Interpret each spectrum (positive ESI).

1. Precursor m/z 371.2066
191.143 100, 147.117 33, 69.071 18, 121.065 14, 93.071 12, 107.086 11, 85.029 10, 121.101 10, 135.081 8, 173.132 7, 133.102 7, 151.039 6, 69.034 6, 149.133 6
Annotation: Ion formula C19H31O7+; adduct and structure open. Collision energy 27.5.
Assigned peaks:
- 191.143: C13H19O+
- 173.132: C13H17+
- 151.039: C8H7O3+
- 149.133: C11H17+
- 147.117: C11H15+
- 135.081: C9H11O+
- 133.102: C10H13+
- 121.101: C9H13+
- 121.065: C8H9O+
- 107.086: C8H11+
- 93.071: C7H9+
- 85.029: C4H5O2+
- 69.071: C5H9+
- 69.034: C4H5O+

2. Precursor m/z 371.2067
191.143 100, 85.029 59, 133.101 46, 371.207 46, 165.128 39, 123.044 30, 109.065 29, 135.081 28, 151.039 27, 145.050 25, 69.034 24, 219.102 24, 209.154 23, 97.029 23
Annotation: Ion formula C19H31O7+; adduct and structure open. Collision energy 27.5.
Assigned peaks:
- 371.207: precursor
- 209.154: C13H21O2+
- 191.143: C13H19O+
- 165.128: C11H17O+
- 151.039: C8H7O3+
- 145.050: C6H9O4+
- 135.081: C9H11O+
- 133.101: C10H13+
- 123.044: C7H7O2+
- 109.065: C7H9O+
- 97.029: C5H5O2+
- 85.029: C4H5O2+
- 69.034: C4H5O+

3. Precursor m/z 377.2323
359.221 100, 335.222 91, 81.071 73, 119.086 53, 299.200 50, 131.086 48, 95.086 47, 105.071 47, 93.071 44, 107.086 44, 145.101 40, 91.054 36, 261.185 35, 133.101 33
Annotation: Ion formula C22H33O5+; adduct and structure open. Collision energy 27.5.
Assigned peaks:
- 359.221: C22H31O4+ loss of H2O
- 335.222: C20H31O4+ loss of C2H2O
- 261.185: C17H25O2+
- 145.101: C11H13+
- 133.101: C10H13+
- 131.086: C10H11+
- 119.086: C9H11+
- 107.086: C8H11+
- 105.071: C8H9+
- 95.086: C7H11+
- 93.071: C7H9+
- 91.054: C7H7+
- 81.071: C6H9+

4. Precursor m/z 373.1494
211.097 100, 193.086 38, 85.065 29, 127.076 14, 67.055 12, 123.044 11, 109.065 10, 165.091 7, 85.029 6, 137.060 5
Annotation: C17H25O9+; most likely C17H24O9 as [M+H]+. No structure assigned. Class: Organooxygen compounds. Collision energy 27.5.
Assigned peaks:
- 211.097: C11H15O4+
- 193.086: C11H13O3+
- 165.091: C10H13O2+
- 137.060: C8H9O2+
- 127.076: C7H11O2+
- 123.044: C7H7O2+
- 109.065: C7H9O+
- 85.065: C5H9O+
- 85.029: C4H5O2+
- 67.055: C5H7+

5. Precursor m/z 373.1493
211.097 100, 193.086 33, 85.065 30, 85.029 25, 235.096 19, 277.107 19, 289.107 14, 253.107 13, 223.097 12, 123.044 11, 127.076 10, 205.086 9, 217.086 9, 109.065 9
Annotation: C17H25O9+; most likely C17H24O9 as [M+H]+. No structure assigned. Class: Organooxygen compounds. Collision energy 27.5.
Assigned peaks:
- 289.107: C16H17O5+ loss of CH8O4
- 277.107: C15H17O5+ loss of C2H8O4
- 253.107: C13H17O5+
- 235.096: C13H15O4+
- 223.097: C12H15O4+
- 211.097: C11H15O4+
- 205.086: C12H13O3+
- 193.086: C11H13O3+
- 127.076: C7H11O2+
- 123.044: C7H7O2+
- 109.065: C7H9O+
- 85.065: C5H9O+
- 85.029: C4H5O2+

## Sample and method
Species named by the depositors: Biancaea decapetala
Mass spectrometer: Q Exactive
Study: Reference metabolome of Biancaea decapetala, several tissues, redundant spectra removed
